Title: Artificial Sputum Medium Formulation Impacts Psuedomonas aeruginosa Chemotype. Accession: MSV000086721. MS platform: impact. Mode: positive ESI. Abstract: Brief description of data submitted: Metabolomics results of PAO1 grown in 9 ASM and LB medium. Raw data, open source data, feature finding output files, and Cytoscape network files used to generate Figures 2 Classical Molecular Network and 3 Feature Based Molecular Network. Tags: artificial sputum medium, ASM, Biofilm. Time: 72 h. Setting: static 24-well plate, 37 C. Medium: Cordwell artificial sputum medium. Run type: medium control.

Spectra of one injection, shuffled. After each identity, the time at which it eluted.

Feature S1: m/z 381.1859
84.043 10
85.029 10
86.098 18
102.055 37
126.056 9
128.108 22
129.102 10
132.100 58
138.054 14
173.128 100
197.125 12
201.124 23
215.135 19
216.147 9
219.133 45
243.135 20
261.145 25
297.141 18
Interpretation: Likely formula C15H28N2O9 ([M+H]+, ion C15H29N2O9+). Class: Carboxylic acids and derivatives. RT = 1.2 min.
Peak formulas, by exact mass: 84.043: C4H6NO+; 102.055: C4H8NO2+; 129.102: C6H13N2O+; 138.054: C7H8NO2+; 173.128: C8H17N2O2+; 201.124: C9H17N2O3+; 219.133: C9H19N2O4+; 261.145: C11H21N2O5+

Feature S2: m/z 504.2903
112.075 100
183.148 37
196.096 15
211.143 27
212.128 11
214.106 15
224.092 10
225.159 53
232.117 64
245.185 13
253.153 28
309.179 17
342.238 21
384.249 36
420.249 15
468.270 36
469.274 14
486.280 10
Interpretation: Likely formula C23H41N3O9 ([M+H]+, ion C23H42N3O9+). RT = 3.2 min.
Peak formulas, by exact mass: 112.075: C6H10NO+; 183.148: C10H19N2O+; 196.096: C10H14NO3+; 211.143: C11H19N2O2+; 212.128: C11H18NO3+; 214.106: C10H16NO4+; 224.092: C11H14NO4+; 225.159: C12H21N2O2+; 232.117: C10H18NO5+; 245.185: C12H25N2O3+; 253.153: C13H21N2O3+; 309.179: C16H25N2O4+; 342.238: C17H32N3O4+; 384.249: C19H34N3O5+; 420.249: C22H34N3O5+ loss of CH8O4; 468.270: C23H38N3O7+ loss of 2 H2O; 486.280: C23H40N3O8+ loss of H2O

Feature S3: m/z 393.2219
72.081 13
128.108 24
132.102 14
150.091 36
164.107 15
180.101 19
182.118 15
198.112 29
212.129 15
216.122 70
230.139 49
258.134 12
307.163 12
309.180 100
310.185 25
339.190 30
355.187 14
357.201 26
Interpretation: Likely formula C17H32N2O8 ([M+H]+, ion C17H33N2O8+). Class: Carboxylic acids and derivatives. RT = 1.3 min.
Peak formulas, by exact mass: 72.081: C4H10N+; 132.102: C6H14NO2+; 150.091: C9H12NO+; 164.107: C10H14NO+; 180.101: C10H14NO2+; 182.118: C10H16NO2+; 198.112: C10H16NO3+; 216.122: C10H18NO4+; 230.139: C11H20NO4+; 258.134: C12H20NO5+; 309.180: C16H25N2O4+ loss of CH8O4; 339.190: C17H27N2O5+ loss of 3 H2O; 357.201: C17H29N2O6+ loss of 2 H2O

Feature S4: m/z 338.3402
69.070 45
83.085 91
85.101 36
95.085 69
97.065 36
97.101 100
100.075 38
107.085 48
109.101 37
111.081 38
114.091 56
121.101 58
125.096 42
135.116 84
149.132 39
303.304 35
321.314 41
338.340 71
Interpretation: Ion formula C22H44NO+; adduct and structure open. Class: Fatty Acyls. RT = 10.0 min.
Peak formulas, by exact mass: 69.070: C5H9+; 83.085: C6H11+; 85.101: C6H13+; 95.085: C7H11+; 97.065: C6H9O+; 97.101: C7H13+; 100.075: C5H10NO+; 107.085: C8H11+; 109.101: C8H13+; 111.081: C7H11O+; 114.091: C6H12NO+; 121.101: C9H13+; 125.096: C8H13O+; 135.116: C10H15+; 149.132: C11H17+; 303.304: C22H39+ loss of H2O + NH3; 321.314: C22H41O+ loss of NH3; 338.340: C22H44NO+ precursor

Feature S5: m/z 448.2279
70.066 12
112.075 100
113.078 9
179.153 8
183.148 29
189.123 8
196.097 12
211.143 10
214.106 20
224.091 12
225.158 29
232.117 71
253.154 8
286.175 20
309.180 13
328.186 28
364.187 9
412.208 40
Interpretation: Likely formula C19H33N3O9 ([M+H]+, ion C19H34N3O9+). RT = 2.6 min.
Peak formulas, by exact mass: 70.066: C4H8N+; 112.075: C6H10NO+; 183.148: C10H19N2O+; 189.123: C8H17N2O3+; 196.097: C10H14NO3+; 211.143: C11H19N2O2+; 214.106: C10H16NO4+; 224.091: C11H14NO4+; 225.158: C12H21N2O2+; 232.117: C10H18NO5+; 253.154: C13H21N2O3+; 286.175: C13H24N3O4+; 309.180: C16H25N2O4+; 328.186: C15H26N3O5+; 364.187: C18H26N3O5+ loss of CH8O4; 412.208: C19H30N3O7+ loss of 2 H2O

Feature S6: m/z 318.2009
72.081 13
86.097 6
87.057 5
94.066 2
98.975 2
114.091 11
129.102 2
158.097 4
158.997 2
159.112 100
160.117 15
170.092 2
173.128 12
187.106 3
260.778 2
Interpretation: Likely formula C14H27N3O5 ([M+H]+, ion C14H28N3O5+). Class: Carboxylic acids and derivatives. RT = 2.0 min.
Candidates for C14H27N3O5 [M+H]+, with the chance of each: 0.14 Ser-Val-Leu, CC(C)CC(NC(=O)C(NC(=O)C(N)CO)C(C)C)C(=O)O; 0.12 Ser-Val-Ile, CCC(C)C(NC(=O)C(NC(=O)C(N)CO)C(C)C)C(=O)O; 0.74 none of these
Peak formulas, by exact mass: 72.081: C4H10N+; 86.097: C5H12N+; 114.091: C6H12NO+; 159.112: C7H15N2O2+; 173.128: C8H17N2O2+

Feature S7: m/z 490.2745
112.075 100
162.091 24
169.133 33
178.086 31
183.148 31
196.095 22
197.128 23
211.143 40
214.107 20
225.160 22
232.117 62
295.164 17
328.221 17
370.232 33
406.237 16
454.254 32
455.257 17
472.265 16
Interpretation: Likely formula C22H39N3O9 ([M+H]+, ion C22H40N3O9+). Class: Carboxylic acids and derivatives. RT = 2.9 min.
Candidates for C22H39N3O9 [M+H]+, with the chance of each: 0.06 CC(C)CC(NC(=O)C1CCCN1CC(=O)C(O)C(O)C(O)CO)C(=O)NC(C(=O)O)C(C)C (in silico); 0.03 CCC(C)C(NC(=O)C1CCCN1CC(=O)C(O)C(O)C(O)CO)C(=O)NC(C(=O)O)C(C)C (in silico); 0.03 CCC(C)C(NC(=O)C(NC(=O)C1CCCN1CC(=O)C(O)C(O)C(O)CO)C(C)C)C(=O)O (in silico); 0.88 none of these
Peak formulas, by exact mass: 112.075: C6H10NO+; 162.091: C10H12NO+; 169.133: C9H17N2O+; 178.086: C10H12NO2+; 183.148: C10H19N2O+; 197.128: C10H17N2O2+; 211.143: C11H19N2O2+; 214.107: C10H16NO4+; 225.160: C12H21N2O2+; 232.117: C10H18NO5+; 295.164: C15H23N2O4+; 328.221: C16H30N3O4+; 370.232: C18H32N3O5+; 454.254: C22H36N3O7+ loss of 2 H2O; 472.265: C22H38N3O8+ loss of H2O

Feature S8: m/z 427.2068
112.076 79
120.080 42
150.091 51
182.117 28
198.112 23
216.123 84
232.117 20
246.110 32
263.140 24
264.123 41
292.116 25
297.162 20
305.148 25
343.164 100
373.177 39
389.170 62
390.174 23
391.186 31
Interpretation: Likely formula C20H30N2O8 ([M+H]+, ion C20H31N2O8+). RT = 2.1 min.
Candidates for C20H30N2O8 [M+H]+, with the chance of each: 0.11 CC(C)C(NC(=O)C(Cc1ccccc1)NCC(=O)C(O)C(O)C(O)CO)C(=O)O (in silico); 0.89 none of these
Peak formulas, by exact mass: 112.076: C6H10NO+; 120.080: C8H10N+; 150.091: C9H12NO+; 182.117: C10H16NO2+; 198.112: C10H16NO3+; 216.123: C10H18NO4+; 232.117: C10H18NO5+; 263.140: C14H19N2O3+; 264.123: C14H18NO4+; 305.148: C16H21N2O4+; 343.164: C19H23N2O4+ loss of CH8O4; 373.177: C20H25N2O5+ loss of 3 H2O; 391.186: C20H27N2O6+ loss of 2 H2O

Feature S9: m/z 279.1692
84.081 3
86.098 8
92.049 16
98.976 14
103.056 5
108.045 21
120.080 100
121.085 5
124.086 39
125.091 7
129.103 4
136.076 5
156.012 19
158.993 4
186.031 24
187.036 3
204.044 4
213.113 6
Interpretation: Likely formula C15H22N2O3 ([M+H]+, ion C15H23N2O3+). Class: Carboxylic acids and derivatives. RT = 2.3 min.
Candidates for C15H22N2O3 [M+H]+, with the chance of each: 0.06 H-Phe-Leu-OH, CC(C)CC(NC(=O)C(N)Cc1ccccc1)C(=O)O; 0.04 Phenylalanylisoleucine, CCC(C)C(NC(=O)C(N)Cc1ccccc1)C(=O)O; 0.90 none of these
Peak formulas, by exact mass: 92.049: C6H6N+; 108.045: C6H6NO+; 120.080: C8H10N+; 129.103: C6H13N2O+; 136.076: C8H10NO+

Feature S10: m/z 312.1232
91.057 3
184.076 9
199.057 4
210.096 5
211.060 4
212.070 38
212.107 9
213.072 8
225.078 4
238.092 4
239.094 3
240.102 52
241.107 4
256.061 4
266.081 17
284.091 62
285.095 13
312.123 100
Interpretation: Ion formula C18H18NO4+; adduct and structure open. RT = 4.4 min.
Peak formulas, by exact mass: 184.076: C12H10NO+; 212.070: C13H10NO2+; 212.107: C14H14NO+; 240.102: C15H14NO2+ loss of C3H4O2; 266.081: C16H12NO3+ loss of C2H6O; 284.091: C16H14NO4+ loss of C2H4; 312.123: C18H18NO4+ precursor

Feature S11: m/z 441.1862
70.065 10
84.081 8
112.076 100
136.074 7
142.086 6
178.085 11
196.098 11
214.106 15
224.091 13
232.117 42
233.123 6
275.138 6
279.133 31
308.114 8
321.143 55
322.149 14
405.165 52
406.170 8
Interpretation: Likely formula C20H28N2O9 ([M+H]+, ion C20H29N2O9+). Class: Carboxylic acids and derivatives. RT = 2.2 min.
Candidates for C20H28N2O9 [M+H]+, with the chance of each: 0.08 O=C(O)C(Cc1ccc(O)cc1)NC(=O)C1CCCN1CC1(O)OC(CO)C(O)C1O (in silico); 0.04 O=C(O)C(Cc1ccc(O)cc1)NC(=O)C1CCCN1CC(=O)C(O)C(O)C(O)CO (in silico); 0.88 none of these
Peak formulas, by exact mass: 70.065: C4H8N+; 84.081: C5H10N+; 112.076: C6H10NO+; 136.074: C8H10NO+; 142.086: C7H12NO2+; 214.106: C10H16NO4+; 224.091: C11H14NO4+; 232.117: C10H18NO5+; 275.138: C15H19N2O3+; 279.133: C14H19N2O4+; 321.143: C16H21N2O5+; 405.165: C20H25N2O7+ loss of 2 H2O

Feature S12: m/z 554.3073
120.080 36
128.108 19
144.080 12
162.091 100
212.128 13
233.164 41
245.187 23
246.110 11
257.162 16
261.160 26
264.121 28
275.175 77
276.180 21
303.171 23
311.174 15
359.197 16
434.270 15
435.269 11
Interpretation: Likely formula C27H43N3O9 ([M+H]+, ion C27H44N3O9+). RT = 4.1 min.
Peak formulas, by exact mass: 120.080: C8H10N+; 144.080: C10H10N+; 162.091: C10H12NO+; 212.128: C11H18NO3+; 233.164: C14H21N2O+; 245.187: C12H25N2O3+; 261.160: C15H21N2O2+; 264.121: C14H18NO4+; 275.175: C16H23N2O2+; 303.171: C17H23N2O3+; 359.197: C20H27N2O4+; 435.269: C20H39N2O8+

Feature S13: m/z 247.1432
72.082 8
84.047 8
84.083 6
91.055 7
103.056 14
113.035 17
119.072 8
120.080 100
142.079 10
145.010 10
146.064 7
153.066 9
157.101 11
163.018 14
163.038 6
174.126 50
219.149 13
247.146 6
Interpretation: Ion formula C14H19N2O2+; adduct and structure open. Class: Carboxylic acids and derivatives. RT = 3.4 min.
Peak formulas, by exact mass: 91.055: C7H7+; 113.035: C4H5N2O2+; 120.080: C8H10N+; 153.066: C7H9N2O2+ loss of C7H10; 157.101: C12H13+ loss of C2H6N2O2; 219.149: C13H19N2O+ loss of CO; 247.146: C14H19N2O2+ precursor

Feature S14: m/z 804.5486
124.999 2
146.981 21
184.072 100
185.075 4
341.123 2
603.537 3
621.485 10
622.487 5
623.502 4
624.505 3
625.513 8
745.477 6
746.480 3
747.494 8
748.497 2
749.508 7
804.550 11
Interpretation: Lipid PC 38:7 (C46H78NO8P, [M+H]+); chains and positions are not fixed. RT = 9.2 min.
Peak formulas, by exact mass: 184.072: C5H15NO4P+; 745.477: C43H70O8P+ loss of C3H9N; 747.494: C43H72O8P+ loss of C3H7N; 749.508: C43H74O8P+ loss of C3H5N; 804.550: C46H79NO8P+ precursor

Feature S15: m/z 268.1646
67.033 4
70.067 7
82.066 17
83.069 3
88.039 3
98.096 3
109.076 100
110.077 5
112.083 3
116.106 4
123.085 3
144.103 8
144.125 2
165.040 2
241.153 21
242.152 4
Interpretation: Likely formula C13H21N3O3 ([M+H]+, ion C13H22N3O3+). Class: Carboxylic acids and derivatives. RT = 3.8 min.
Candidates for C13H21N3O3 [M+H]+, with the chance of each: 0.13 CC(C)CC(NC(=O)C1CCCN1CC#N)C(=O)O (in silico); 0.87 none of these
Peak formulas, by exact mass: 82.066: C5H8N+; 109.076: C6H9N2+; 241.153: C12H21N2O3+ loss of HCN
